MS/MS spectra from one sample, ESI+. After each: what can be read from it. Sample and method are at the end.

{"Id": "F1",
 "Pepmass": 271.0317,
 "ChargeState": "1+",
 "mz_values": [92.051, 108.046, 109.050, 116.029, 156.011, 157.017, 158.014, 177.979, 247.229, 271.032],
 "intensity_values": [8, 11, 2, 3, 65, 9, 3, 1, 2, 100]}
sulfamethizole, C9H10N4O2S2, [M+H]+, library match (level 2). SMILES c1cc(N)ccc1S(=O)(=O)Nc1nnc(C)s1 Regioisomers cannot be ruled out by MS2. RT 146 s.
Peak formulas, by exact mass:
- 271.032 = precursor
- 156.011 = C6H6NO2S+ from *S(=O)(=O)c1ccc(N)cc1
- 92.051 = C6H6N+ from *c1ccc(N)cc1

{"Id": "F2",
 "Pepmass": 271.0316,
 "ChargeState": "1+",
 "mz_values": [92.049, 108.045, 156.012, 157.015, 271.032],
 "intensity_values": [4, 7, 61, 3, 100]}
[M+H]+ of sulfamethizole (C9H10N4O2S2); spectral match. c1(N)ccc(S(=O)(=O)Nc2nnc(C)s2)cc1. Compound class: Benzenoids > Benzene and substituted derivatives. RT 150 s.
Peak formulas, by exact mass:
- 271.032 = precursor
- 156.012 = C6H6NO2S+ from *S(=O)(=O)c1ccc(N)cc1
- 108.045 = C6H6NO+
- 92.049 = C6H6N+ from *c1ccc(N)cc1

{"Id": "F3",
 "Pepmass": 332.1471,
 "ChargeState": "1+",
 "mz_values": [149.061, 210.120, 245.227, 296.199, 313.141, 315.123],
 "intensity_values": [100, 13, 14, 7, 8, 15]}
Composition C18H22NO5+; not identified further. Confidence 0.96. RT 212 s.
Peak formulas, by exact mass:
- 315.123 = C18H19O5+
- 149.061 = C9H9O2+

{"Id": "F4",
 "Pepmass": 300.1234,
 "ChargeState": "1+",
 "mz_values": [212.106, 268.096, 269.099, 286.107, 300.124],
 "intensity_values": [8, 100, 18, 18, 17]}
Likely formula C17H17NO4 ([M+H]+, ion C17H18NO4+). Confidence 1.00. RT 276 s.
Possible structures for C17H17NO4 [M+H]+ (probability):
- COC(=O)c1cc2cc3c4c(c2oc1=O)CCCN4CCC3 (in silico), p=20%
- none of these, p=80%
Peak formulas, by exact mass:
- 300.124 = precursor
- 286.107 = C16H16NO4+
- 268.096 = C16H14NO3+
- 212.106 = C14H14NO+

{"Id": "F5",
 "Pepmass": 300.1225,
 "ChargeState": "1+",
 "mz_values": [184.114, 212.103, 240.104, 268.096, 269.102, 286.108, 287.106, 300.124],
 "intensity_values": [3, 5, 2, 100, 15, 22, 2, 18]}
Likely formula C17H17NO4 ([M+H]+, ion C17H18NO4+). Class: Coumarins and derivatives. Confidence 1.00. RT 279 s.
Possible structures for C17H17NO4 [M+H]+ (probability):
- COC(=O)c1cc2cc3c4c(c2oc1=O)CCCN4CCC3 (in silico), p=20%
- none of these, p=80%
Peak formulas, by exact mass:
- 300.124 = precursor
- 286.108 = C16H16NO4+
- 268.096 = C16H14NO3+

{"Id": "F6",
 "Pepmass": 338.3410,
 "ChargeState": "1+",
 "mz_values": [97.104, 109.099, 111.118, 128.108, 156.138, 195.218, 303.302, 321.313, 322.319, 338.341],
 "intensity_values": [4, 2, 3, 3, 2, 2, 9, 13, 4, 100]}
Lipid FA 22:1 amide (C22H43NO, [M+H]+); chains and positions are not fixed. Confidence 0.91. RT 506 s.
Peak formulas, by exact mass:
- 338.341 = precursor
- 321.313 = C22H41O+
- 303.302 = C22H39+
- 156.138 = C9H18NO+
- 128.108 = C7H14NO+

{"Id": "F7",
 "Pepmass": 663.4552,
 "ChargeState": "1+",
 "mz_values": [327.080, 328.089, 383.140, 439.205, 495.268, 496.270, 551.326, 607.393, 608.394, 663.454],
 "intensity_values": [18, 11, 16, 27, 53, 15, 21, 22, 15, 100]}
Formula C42H63O4P, ion [M+H]+. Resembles Tris(2,4-di-tert-butylphenyl)phosphate (CC(C)(C)c1ccc(OP(=O)(Oc2ccc(C(C)(C)C)cc2C(C)(C)C)Oc2ccc(C(C)(C)C)cc2C(C)(C)C)c(C(C)(C)C)c1) but not peak for peak; possibly an isomer. Class: Organic phosphoric acids and derivatives. RT 553 s.
Peak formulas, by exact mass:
- 663.454 = precursor
- 607.393 = C38H56O4P+
- 551.326 = C34H48O4P+
- 495.268 = C30H40O4P+
- 439.205 = C26H32O4P+
- 383.140 = C22H24O4P+

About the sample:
MS platform: maXis
Preparation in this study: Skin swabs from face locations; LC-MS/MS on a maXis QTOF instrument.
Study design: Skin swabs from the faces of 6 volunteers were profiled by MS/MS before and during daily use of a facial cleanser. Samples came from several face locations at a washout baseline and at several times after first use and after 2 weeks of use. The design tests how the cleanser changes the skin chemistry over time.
This injection: run type: pooled QC
Dataset: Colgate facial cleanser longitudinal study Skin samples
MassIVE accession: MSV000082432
